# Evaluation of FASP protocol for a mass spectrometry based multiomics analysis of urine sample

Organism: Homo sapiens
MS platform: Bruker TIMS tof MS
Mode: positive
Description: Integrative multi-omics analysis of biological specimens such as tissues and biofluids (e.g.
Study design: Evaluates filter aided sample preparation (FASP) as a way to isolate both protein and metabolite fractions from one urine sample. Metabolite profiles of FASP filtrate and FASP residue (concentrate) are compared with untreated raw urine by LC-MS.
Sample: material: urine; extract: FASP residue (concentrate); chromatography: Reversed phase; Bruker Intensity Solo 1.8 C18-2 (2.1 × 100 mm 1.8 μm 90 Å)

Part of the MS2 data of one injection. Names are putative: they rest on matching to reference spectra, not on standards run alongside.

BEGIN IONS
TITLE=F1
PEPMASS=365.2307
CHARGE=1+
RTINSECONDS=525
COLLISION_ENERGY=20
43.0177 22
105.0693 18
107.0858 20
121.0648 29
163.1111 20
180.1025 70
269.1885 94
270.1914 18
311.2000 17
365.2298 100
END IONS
Ion formula C21H33O5+; adduct and structure open. Confidence 0.96.
Fragment ions: m/z 365.2298 C21H33O5+ (precursor); m/z 311.2000 C21H27O2+ (loss of 3 H2O); m/z 269.1885 C19H25O+ (loss of C2H8O4); m/z 163.1111 C11H15O+; m/z 121.0648 C8H9O+; m/z 107.0858 C8H11+; m/z 105.0693 C8H9+; m/z 43.0177 C2H3O+
Possible structures for C21H32O5 [M+H]+ (probability): 0.24 Tetrahydrocortisone, CC12CCC(O)CC1CCC1C2C(=O)CC2(C)C1CCC2(O)C(=O)CO; 0.07 COC(=O)C1(C)CCCC2(C)C1CCC13CC(CCC12)C(O)(CO)C3=O; 0.07 COC(=O)C1CCC2C3CCC4C(O)C(O)CCC4(C)C3C(=O)CC12C; 0.06 CC12CC(=O)C(O)CC1CCC1C2CCC2(C)C1CCC2(O)C(=O)CO; 0.56 none of these

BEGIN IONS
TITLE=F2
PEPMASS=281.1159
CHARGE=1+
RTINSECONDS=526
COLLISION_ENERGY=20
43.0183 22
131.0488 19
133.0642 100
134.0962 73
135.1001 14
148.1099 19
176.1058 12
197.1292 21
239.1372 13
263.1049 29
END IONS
Ion formula C18H17O3+; adduct and structure open. Confidence 0.97.
Fragment ions: m/z 263.1049 C18H15O2+ (loss of H2O); m/z 133.0642 C9H9O+; m/z 131.0488 C9H7O+; m/z 43.0183 C2H3O+

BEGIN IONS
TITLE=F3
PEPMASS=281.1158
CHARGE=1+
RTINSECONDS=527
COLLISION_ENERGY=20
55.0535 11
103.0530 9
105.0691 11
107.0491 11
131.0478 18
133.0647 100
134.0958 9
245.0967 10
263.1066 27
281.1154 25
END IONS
Ion formula C18H17O3+; adduct and structure open. Confidence 1.00.
Fragment ions: m/z 281.1154 C18H17O3+ (precursor); m/z 263.1066 C18H15O2+ (loss of H2O); m/z 133.0647 C9H9O+; m/z 131.0478 C9H7O+; m/z 107.0491 C7H7O+; m/z 105.0691 C8H9+; m/z 103.0530 C8H7+; m/z 55.0535 C4H7+
Possible structures for C18H18O4 [M+H-H2O]+ (probability): 0.24 Enterolactone, O=C1OCC(Cc2cccc(O)c2)C1Cc1cccc(O)c1; 0.76 none of these

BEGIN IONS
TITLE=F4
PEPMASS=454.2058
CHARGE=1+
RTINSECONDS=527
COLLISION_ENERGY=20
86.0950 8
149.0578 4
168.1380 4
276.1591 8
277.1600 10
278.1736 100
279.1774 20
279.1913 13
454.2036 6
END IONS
C22H32NO9+; most likely C22H31NO9 as [M+H]+. No structure assigned. Likely class: Organooxygen compounds. Confidence 0.95.
Fragment ions: m/z 454.2036 C22H32NO9+ (precursor); m/z 278.1736 C16H24NO3+; m/z 276.1591 C16H22NO3+; m/z 168.1380 C10H18NO+
Possible structures for C22H31NO9 [M+H]+ (probability): 0.10 O=C(O)C1OC(Oc2cc(CCCCC(=O)N3CCCCC3)ccc2O)C(O)C(O)C1O (in silico); 0.07 O=C(O)C1OC(Oc2ccc(CCCCC(=O)N3CCCCC3)cc2O)C(O)C(O)C1O (in silico); 0.83 none of these

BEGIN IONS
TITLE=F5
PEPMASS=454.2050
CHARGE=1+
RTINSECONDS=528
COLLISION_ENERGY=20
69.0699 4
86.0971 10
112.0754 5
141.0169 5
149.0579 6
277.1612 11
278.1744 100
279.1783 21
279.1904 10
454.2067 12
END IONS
C22H32NO9+; most likely C22H31NO9 as [M+H]+. No structure assigned. Likely class: Organooxygen compounds. Confidence 0.94.
Fragment ions: m/z 454.2067 C22H32NO9+ (precursor); m/z 278.1744 C16H24NO3+; m/z 141.0169 C6H5O4+; m/z 112.0754 C6H10NO+; m/z 69.0699 C5H9+
Possible structures for C22H31NO9 [M+H]+ (probability): 0.10 O=C(O)C1OC(Oc2cc(CCCCC(=O)N3CCCCC3)ccc2O)C(O)C(O)C1O (in silico); 0.07 O=C(O)C1OC(Oc2ccc(CCCCC(=O)N3CCCCC3)cc2O)C(O)C(O)C1O (in silico); 0.83 none of these

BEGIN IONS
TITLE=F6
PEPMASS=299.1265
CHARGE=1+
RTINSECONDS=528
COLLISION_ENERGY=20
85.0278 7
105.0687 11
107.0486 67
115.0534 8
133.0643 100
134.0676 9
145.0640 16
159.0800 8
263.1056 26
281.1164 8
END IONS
Level 3: C18H18O4 | [M+H]+ | Enterolactone or isomer | O=C1OCC(Cc2cccc(O)c2)C1Cc1cccc(O)c1. Class: Lignans, neolignans and related compounds > Furanoid lignans.
Fragment ions: m/z 281.1164 C18H17O3+ (loss of H2O); m/z 263.1056 C18H15O2+ (loss of 2 H2O); m/z 159.0800 C11H11O+; m/z 145.0640 C10H9O+; m/z 133.0643 C9H9O+; m/z 107.0486 C7H7O+; m/z 105.0687 C8H9+

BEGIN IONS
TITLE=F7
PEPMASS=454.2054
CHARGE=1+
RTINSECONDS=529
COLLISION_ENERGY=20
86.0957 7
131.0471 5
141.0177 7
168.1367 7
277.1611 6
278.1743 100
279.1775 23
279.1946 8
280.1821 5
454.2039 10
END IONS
C22H32NO9+; most likely C22H31NO9 as [M+H]+. No structure assigned. Likely class: Organooxygen compounds. Confidence 0.94.
Fragment ions: m/z 454.2039 C22H32NO9+ (precursor); m/z 279.1946 C17H27O3+; m/z 278.1743 C16H24NO3+; m/z 168.1367 C10H18NO+; m/z 141.0177 C6H5O4+; m/z 86.0957 C5H12N+
Possible structures for C22H31NO9 [M+H]+ (probability): 0.10 O=C(O)C1OC(Oc2cc(CCCCC(=O)N3CCCCC3)ccc2O)C(O)C(O)C1O (in silico); 0.07 O=C(O)C1OC(Oc2ccc(CCCCC(=O)N3CCCCC3)cc2O)C(O)C(O)C1O (in silico); 0.83 none of these

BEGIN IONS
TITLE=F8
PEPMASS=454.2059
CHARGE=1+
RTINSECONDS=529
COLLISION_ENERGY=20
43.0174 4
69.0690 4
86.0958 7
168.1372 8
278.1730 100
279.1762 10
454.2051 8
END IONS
C22H32NO9+; most likely C22H31NO9 as [M+H]+. No structure assigned. Likely class: Organooxygen compounds. Confidence 0.91.
Fragment ions: m/z 454.2051 C22H32NO9+ (precursor); m/z 278.1730 C16H24NO3+; m/z 168.1372 C10H18NO+; m/z 86.0958 C5H12N+; m/z 69.0690 C5H9+; m/z 43.0174 C2H3O+
Possible structures for C22H31NO9 [M+H]+ (probability): 0.08 O=C(O)C1OC(Oc2cc(CCCCC(=O)N3CCCCC3)ccc2O)C(O)C(O)C1O (in silico); 0.08 O=C(O)C1OC(Oc2ccc(CCCCC(=O)N3CCCCC3)cc2O)C(O)C(O)C1O (in silico); 0.84 none of these

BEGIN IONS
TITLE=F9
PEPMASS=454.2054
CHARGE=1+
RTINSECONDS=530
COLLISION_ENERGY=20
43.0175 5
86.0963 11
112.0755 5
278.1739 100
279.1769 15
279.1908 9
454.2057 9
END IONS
C22H32NO9+; most likely C22H31NO9 as [M+H]+. No structure assigned. Likely class: Organooxygen compounds. Confidence 0.94.
Fragment ions: m/z 454.2057 C22H32NO9+ (precursor); m/z 278.1739 C16H24NO3+; m/z 112.0755 C6H10NO+; m/z 86.0963 C5H12N+; m/z 43.0175 C2H3O+
Possible structures for C22H31NO9 [M+H]+ (probability): 0.10 O=C(O)C1OC(Oc2cc(CCCCC(=O)N3CCCCC3)ccc2O)C(O)C(O)C1O (in silico); 0.07 O=C(O)C1OC(Oc2ccc(CCCCC(=O)N3CCCCC3)cc2O)C(O)C(O)C1O (in silico); 0.83 none of these

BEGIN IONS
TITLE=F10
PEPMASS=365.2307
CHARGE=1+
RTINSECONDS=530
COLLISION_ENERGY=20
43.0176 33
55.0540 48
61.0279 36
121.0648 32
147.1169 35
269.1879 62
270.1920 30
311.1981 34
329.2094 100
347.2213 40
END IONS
Ion formula C21H33O5+; adduct and structure open. Confidence 1.00.
Fragment ions: m/z 347.2213 C21H31O4+ (loss of H2O); m/z 329.2094 C21H29O3+ (loss of 2 H2O); m/z 269.1879 C19H25O+ (loss of C2H8O4); m/z 147.1169 C11H15+; m/z 121.0648 C8H9O+; m/z 61.0279 C2H5O2+; m/z 55.0540 C4H7+; m/z 43.0176 C2H3O+

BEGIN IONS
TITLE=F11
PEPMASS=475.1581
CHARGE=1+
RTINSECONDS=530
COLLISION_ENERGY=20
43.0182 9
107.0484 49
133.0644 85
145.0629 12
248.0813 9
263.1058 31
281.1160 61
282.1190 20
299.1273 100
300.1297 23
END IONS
C24H27O10+; most likely C24H26O10 as [M+H]+. No structure assigned. Likely class: Lignan glycosides. Confidence 0.94.
Fragment ions: m/z 299.1273 C18H19O4+; m/z 281.1160 C18H17O3+; m/z 263.1058 C18H15O2+; m/z 133.0644 C9H9O+; m/z 107.0484 C7H7O+; m/z 43.0182 C2H3O+
Possible structures for C24H26O10 [M+H]+ (probability): 0.36 Enterolactone 3''-glucuronide, O=C1OCC(Cc2cccc(OC3OC(C(=O)O)C(O)C(O)C3O)c2)C1Cc1cccc(O)c1; 0.32 Enterolactone 3'-glucuronide, O=C1OCC(Cc2cccc(O)c2)C1Cc1cccc(OC2OC(C(=O)O)C(O)C(O)C2O)c1; 0.32 none of these

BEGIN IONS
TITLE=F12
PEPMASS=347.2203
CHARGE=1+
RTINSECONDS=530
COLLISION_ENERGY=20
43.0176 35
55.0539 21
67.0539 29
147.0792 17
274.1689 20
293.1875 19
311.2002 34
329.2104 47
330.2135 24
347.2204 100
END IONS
Precursor ion composition C21H31O4+; no structure assigned. Possibly an in-source product of F10.
Fragment ions: m/z 347.2204 C21H31O4+ (precursor); m/z 329.2104 C21H29O3+ (loss of H2O); m/z 311.2002 C21H27O2+ (loss of 2 H2O); m/z 147.0792 C10H11O+; m/z 67.0539 C5H7+; m/z 55.0539 C4H7+; m/z 43.0176 C2H3O+

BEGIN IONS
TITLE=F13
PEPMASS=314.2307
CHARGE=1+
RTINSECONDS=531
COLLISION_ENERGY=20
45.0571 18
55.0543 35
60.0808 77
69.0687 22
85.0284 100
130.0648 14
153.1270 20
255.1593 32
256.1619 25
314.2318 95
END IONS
[M+H]+ of CAR 10:1, C17H31NO4 (rule-based lipid annotation).
Fragment ions: m/z 314.2318 C17H32NO4+ (precursor); m/z 153.1270 C10H17O+; m/z 130.0648 C9H8N+; m/z 85.0284 C4H5O2+; m/z 69.0687 C5H9+; m/z 60.0808 C3H10N+; m/z 55.0543 C4H7+

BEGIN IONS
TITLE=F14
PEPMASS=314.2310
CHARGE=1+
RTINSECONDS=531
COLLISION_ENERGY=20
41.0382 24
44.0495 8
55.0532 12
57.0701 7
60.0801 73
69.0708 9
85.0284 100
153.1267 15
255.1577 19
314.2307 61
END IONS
Level 3: CAR 10:1 | C17H31NO4 | [M+H]+.
Fragment ions: m/z 314.2307 C17H32NO4+ (precursor); m/z 255.1577 C14H23O4+ (loss of C3H9N); m/z 153.1267 C10H17O+; m/z 85.0284 C4H5O2+; m/z 60.0801 C3H10N+; m/z 57.0701 C4H9+; m/z 55.0532 C4H7+; m/z 44.0495 C2H6N+; m/z 41.0382 C3H5+

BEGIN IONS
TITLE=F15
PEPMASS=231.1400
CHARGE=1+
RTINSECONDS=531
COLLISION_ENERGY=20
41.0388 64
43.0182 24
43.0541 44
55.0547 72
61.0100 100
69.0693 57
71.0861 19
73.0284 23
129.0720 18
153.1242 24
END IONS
Ion formula C12H23O2S+; adduct and structure open. Confidence 0.95.
Fragment ions: m/z 129.0720 C7H13S+; m/z 73.0284 C3H5O2+; m/z 71.0861 C5H11+; m/z 69.0693 C5H9+; m/z 61.0100 C2H5S+; m/z 55.0547 C4H7+; m/z 43.0541 C3H7+; m/z 43.0182 C2H3O+; m/z 41.0388 C3H5+

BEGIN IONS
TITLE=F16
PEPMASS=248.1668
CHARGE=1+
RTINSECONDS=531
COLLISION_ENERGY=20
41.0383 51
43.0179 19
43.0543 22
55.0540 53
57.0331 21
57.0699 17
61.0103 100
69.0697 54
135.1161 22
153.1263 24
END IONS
Ion formula probably C12H26NO2S+. Confidence 0.61.
Fragment ions: m/z 153.1263 C10H17O+ (loss of C2H9NOS); m/z 135.1161 C10H15+; m/z 69.0697 C5H9+; m/z 61.0103 C2H5S+; m/z 57.0699 C4H9+; m/z 57.0331 C3H5O+; m/z 55.0540 C4H7+; m/z 43.0543 C3H7+; m/z 43.0179 C2H3O+; m/z 41.0383 C3H5+

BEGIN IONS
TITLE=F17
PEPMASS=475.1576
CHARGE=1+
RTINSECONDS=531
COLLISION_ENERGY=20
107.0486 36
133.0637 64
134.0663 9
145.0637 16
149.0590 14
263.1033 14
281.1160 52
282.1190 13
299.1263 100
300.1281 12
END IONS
C24H27O10+; most likely C24H26O10 as [M+H]+. No structure assigned. Likely class: Lignan glycosides. Confidence 0.94.
Fragment ions: m/z 299.1263 C18H19O4+; m/z 281.1160 C18H17O3+; m/z 149.0590 C9H9O2+; m/z 145.0637 C10H9O+; m/z 133.0637 C9H9O+; m/z 107.0486 C7H7O+
Possible structures for C24H26O10 [M+H]+ (probability): 0.36 Enterolactone 3''-glucuronide, O=C1OCC(Cc2cccc(OC3OC(C(=O)O)C(O)C(O)C3O)c2)C1Cc1cccc(O)c1; 0.32 Enterolactone 3'-glucuronide, O=C1OCC(Cc2cccc(O)c2)C1Cc1cccc(OC2OC(C(=O)O)C(O)C(O)C2O)c1; 0.32 none of these

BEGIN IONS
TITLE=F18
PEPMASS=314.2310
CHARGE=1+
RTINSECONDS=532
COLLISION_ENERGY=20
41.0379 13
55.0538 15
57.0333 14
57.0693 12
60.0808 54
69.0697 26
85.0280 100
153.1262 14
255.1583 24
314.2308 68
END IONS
Level 3: CAR 10:1 | C17H31NO4 | [M+H]+.
Fragment ions: m/z 314.2308 C17H32NO4+ (precursor); m/z 255.1583 C14H23O4+ (loss of C3H9N); m/z 153.1262 C10H17O+; m/z 85.0280 C4H5O2+; m/z 69.0697 C5H9+; m/z 60.0808 C3H10N+; m/z 57.0693 C4H9+; m/z 57.0333 C3H5O+; m/z 55.0538 C4H7+; m/z 41.0379 C3H5+

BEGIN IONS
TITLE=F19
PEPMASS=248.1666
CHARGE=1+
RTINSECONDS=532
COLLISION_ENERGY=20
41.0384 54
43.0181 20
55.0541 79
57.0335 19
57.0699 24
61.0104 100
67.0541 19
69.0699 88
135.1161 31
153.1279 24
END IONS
Ion formula probably C12H26NO2S+. Confidence 0.61.
Fragment ions: m/z 135.1161 C10H15+; m/z 69.0699 C5H9+; m/z 67.0541 C5H7+; m/z 61.0104 C2H5S+; m/z 57.0699 C4H9+; m/z 57.0335 C3H5O+; m/z 55.0541 C4H7+; m/z 43.0181 C2H3O+; m/z 41.0384 C3H5+

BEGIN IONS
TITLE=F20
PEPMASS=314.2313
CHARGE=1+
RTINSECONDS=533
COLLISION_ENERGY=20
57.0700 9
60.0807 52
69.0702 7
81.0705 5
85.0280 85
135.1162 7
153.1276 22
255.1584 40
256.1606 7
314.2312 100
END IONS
[M+H]+ of CAR 10:1, C17H31NO4 (rule-based lipid annotation).
Fragment ions: m/z 314.2312 C17H32NO4+ (precursor); m/z 255.1584 C14H23O4+ (loss of C3H9N); m/z 153.1276 C10H17O+; m/z 135.1162 C10H15+; m/z 85.0280 C4H5O2+; m/z 81.0705 C6H9+; m/z 69.0702 C5H9+; m/z 60.0807 C3H10N+; m/z 57.0700 C4H9+

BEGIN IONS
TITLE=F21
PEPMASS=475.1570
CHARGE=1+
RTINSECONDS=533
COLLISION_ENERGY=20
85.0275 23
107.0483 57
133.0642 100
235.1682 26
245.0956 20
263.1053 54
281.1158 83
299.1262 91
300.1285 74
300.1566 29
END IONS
C24H27O10+; most likely C24H26O10 as [M+H]+. No structure assigned. Likely class: Lignan glycosides. Confidence 0.91.
Fragment ions: m/z 299.1262 C18H19O4+; m/z 281.1158 C18H17O3+; m/z 263.1053 C18H15O2+; m/z 245.0956 C18H13O+; m/z 133.0642 C9H9O+; m/z 107.0483 C7H7O+; m/z 85.0275 C4H5O2+
Possible structures for C24H26O10 [M+H]+ (probability): 0.36 Enterolactone 3''-glucuronide, O=C1OCC(Cc2cccc(OC3OC(C(=O)O)C(O)C(O)C3O)c2)C1Cc1cccc(O)c1; 0.32 Enterolactone 3'-glucuronide, O=C1OCC(Cc2cccc(O)c2)C1Cc1cccc(OC2OC(C(=O)O)C(O)C(O)C2O)c1; 0.32 none of these

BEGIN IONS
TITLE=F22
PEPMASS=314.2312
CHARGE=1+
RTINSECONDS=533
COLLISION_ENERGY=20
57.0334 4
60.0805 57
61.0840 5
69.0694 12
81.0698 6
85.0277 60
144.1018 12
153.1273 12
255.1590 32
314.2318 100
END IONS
[M+H]+ of CAR 10:1, C17H31NO4 (rule-based lipid annotation).
Fragment ions: m/z 314.2318 C17H32NO4+ (precursor); m/z 255.1590 C14H23O4+ (loss of C3H9N); m/z 153.1273 C10H17O+; m/z 144.1018 C7H14NO2+; m/z 85.0277 C4H5O2+; m/z 81.0698 C6H9+; m/z 69.0694 C5H9+; m/z 60.0805 C3H10N+; m/z 57.0334 C3H5O+

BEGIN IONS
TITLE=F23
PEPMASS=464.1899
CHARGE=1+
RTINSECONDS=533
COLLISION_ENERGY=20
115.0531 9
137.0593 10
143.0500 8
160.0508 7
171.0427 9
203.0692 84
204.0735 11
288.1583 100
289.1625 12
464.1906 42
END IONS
C23H30NO9+; most likely C23H29NO9 as [M+H]+. No structure assigned. Likely class: Organooxygen compounds. Confidence 0.94.
Fragment ions: m/z 464.1906 C23H30NO9+ (precursor); m/z 288.1583 C17H22NO3+; m/z 203.0692 C12H11O3+; m/z 171.0427 C11H7O2+; m/z 137.0593 C8H9O2+; m/z 115.0531 C9H7+
Possible structures for C23H29NO9 [M+H]+ (probability): 0.21 COc1cc(C=CC=CC(=O)N2CCCCC2)ccc1OC1OC(C(=O)O)C(O)C(O)C1O (in silico); 0.03 COc1ccc(C=CC=CC(=O)N2CCCCC2)cc1OC1OC(C(=O)O)C(O)C(O)C1O (in silico); 0.76 none of these

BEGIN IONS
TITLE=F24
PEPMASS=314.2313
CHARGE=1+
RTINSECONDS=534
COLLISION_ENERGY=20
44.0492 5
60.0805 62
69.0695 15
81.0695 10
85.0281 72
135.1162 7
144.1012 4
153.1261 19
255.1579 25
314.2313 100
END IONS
[M+H]+ of CAR 10:1, C17H31NO4 (rule-based lipid annotation).
Fragment ions: m/z 314.2313 C17H32NO4+ (precursor); m/z 255.1579 C14H23O4+ (loss of C3H9N); m/z 153.1261 C10H17O+; m/z 144.1012 C7H14NO2+; m/z 135.1162 C10H15+; m/z 85.0281 C4H5O2+; m/z 81.0695 C6H9+; m/z 69.0695 C5H9+; m/z 60.0805 C3H10N+; m/z 44.0492 C2H6N+

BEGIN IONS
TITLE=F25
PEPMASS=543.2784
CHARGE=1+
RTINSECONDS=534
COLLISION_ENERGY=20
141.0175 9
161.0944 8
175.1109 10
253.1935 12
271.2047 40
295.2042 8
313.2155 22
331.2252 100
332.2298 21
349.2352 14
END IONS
C27H43O11+; most likely C27H42O11 as [M+H]+. No structure assigned. Likely class: Steroids and steroid derivatives. Confidence 0.90.
Fragment ions: m/z 349.2352 C21H33O4+; m/z 331.2252 C21H31O3+; m/z 313.2155 C21H29O2+; m/z 295.2042 C21H27O+; m/z 271.2047 C19H27O+; m/z 253.1935 C19H25+; m/z 175.1109 C12H15O+; m/z 141.0175 C6H5O4+
Possible structures for C27H42O11 [M+H]+ (probability): 0.16 CC12CCC(OC3OC(C(=O)O)C(O)C(O)C3O)CC1CCC1C2C(=O)CC2(C)C1CCC2(O)C(O)CO; 0.07 Cortolone-3-glucuronide, CC12CC(OC3OC(C(=O)O)C(O)C(O)C3O)CCC1CCC1C2C(=O)CC2(C)C1CCC2(O)C(O)CO; 0.04 CC12CCC(O)CC1CCC1C2C(O)CC2(C)C1CCC2(O)C(=O)COC1OC(C(=O)O)C(O)C(O)C1O; 0.73 none of these

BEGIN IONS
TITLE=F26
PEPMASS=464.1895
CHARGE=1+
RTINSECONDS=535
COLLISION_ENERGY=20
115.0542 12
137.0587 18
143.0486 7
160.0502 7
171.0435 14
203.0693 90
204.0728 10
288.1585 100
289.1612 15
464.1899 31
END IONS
C23H30NO9+; most likely C23H29NO9 as [M+H]+. No structure assigned. Likely class: Organooxygen compounds. Confidence 0.95.
Fragment ions: m/z 464.1899 C23H30NO9+ (precursor); m/z 288.1585 C17H22NO3+; m/z 203.0693 C12H11O3+; m/z 171.0435 C11H7O2+; m/z 143.0486 C10H7O+; m/z 137.0587 C8H9O2+; m/z 115.0542 C9H7+
Possible structures for C23H29NO9 [M+H]+ (probability): 0.21 COc1cc(C=CC=CC(=O)N2CCCCC2)ccc1OC1OC(C(=O)O)C(O)C(O)C1O (in silico); 0.03 COc1ccc(C=CC=CC(=O)N2CCCCC2)cc1OC1OC(C(=O)O)C(O)C(O)C1O (in silico); 0.76 none of these

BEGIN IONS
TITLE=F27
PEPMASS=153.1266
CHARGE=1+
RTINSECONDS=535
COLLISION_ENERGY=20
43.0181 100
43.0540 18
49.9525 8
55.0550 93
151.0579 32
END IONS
Ion formula C10H17O+; adduct and structure open. May be an in-source fragment. Confidence 0.94.
Fragment ions: m/z 55.0550 C4H7+ (loss of C6H10O); m/z 43.0540 C3H7+; m/z 43.0181 C2H3O+

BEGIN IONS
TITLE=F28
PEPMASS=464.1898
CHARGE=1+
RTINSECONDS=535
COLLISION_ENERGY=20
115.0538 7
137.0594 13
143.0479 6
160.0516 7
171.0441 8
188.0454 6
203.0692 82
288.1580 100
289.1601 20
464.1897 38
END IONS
C23H30NO9+; most likely C23H29NO9 as [M+H]+. No structure assigned. Likely class: Organooxygen compounds. Confidence 0.95.
Fragment ions: m/z 464.1897 C23H30NO9+ (precursor); m/z 288.1580 C17H22NO3+; m/z 203.0692 C12H11O3+; m/z 171.0441 C11H7O2+; m/z 143.0479 C10H7O+; m/z 137.0594 C8H9O2+; m/z 115.0538 C9H7+
Possible structures for C23H29NO9 [M+H]+ (probability): 0.21 COc1cc(C=CC=CC(=O)N2CCCCC2)ccc1OC1OC(C(=O)O)C(O)C(O)C1O (in silico); 0.03 COc1ccc(C=CC=CC(=O)N2CCCCC2)cc1OC1OC(C(=O)O)C(O)C(O)C1O (in silico); 0.76 none of these

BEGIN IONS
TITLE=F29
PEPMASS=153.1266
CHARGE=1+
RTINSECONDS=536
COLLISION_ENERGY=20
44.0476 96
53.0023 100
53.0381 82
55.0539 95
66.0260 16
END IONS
Ion formula C10H17O+; adduct and structure open. Confidence 0.99.
Fragment ions: m/z 55.0539 C4H7+ (loss of C6H10O); m/z 53.0381 C4H5+; m/z 53.0023 C3HO+

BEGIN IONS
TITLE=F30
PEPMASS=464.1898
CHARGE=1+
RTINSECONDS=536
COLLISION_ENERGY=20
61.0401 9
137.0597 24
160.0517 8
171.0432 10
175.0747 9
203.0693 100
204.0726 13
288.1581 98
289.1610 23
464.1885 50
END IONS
C23H30NO9+; most likely C23H29NO9 as [M+H]+. No structure assigned. Likely class: Organooxygen compounds. Confidence 0.95.
Fragment ions: m/z 464.1885 C23H30NO9+ (precursor); m/z 288.1581 C17H22NO3+; m/z 203.0693 C12H11O3+; m/z 175.0747 C11H11O2+; m/z 171.0432 C11H7O2+; m/z 137.0597 C8H9O2+
Possible structures for C23H29NO9 [M+H]+ (probability): 0.21 COc1cc(C=CC=CC(=O)N2CCCCC2)ccc1OC1OC(C(=O)O)C(O)C(O)C1O (in silico); 0.03 COc1ccc(C=CC=CC(=O)N2CCCCC2)cc1OC1OC(C(=O)O)C(O)C(O)C1O (in silico); 0.76 none of these
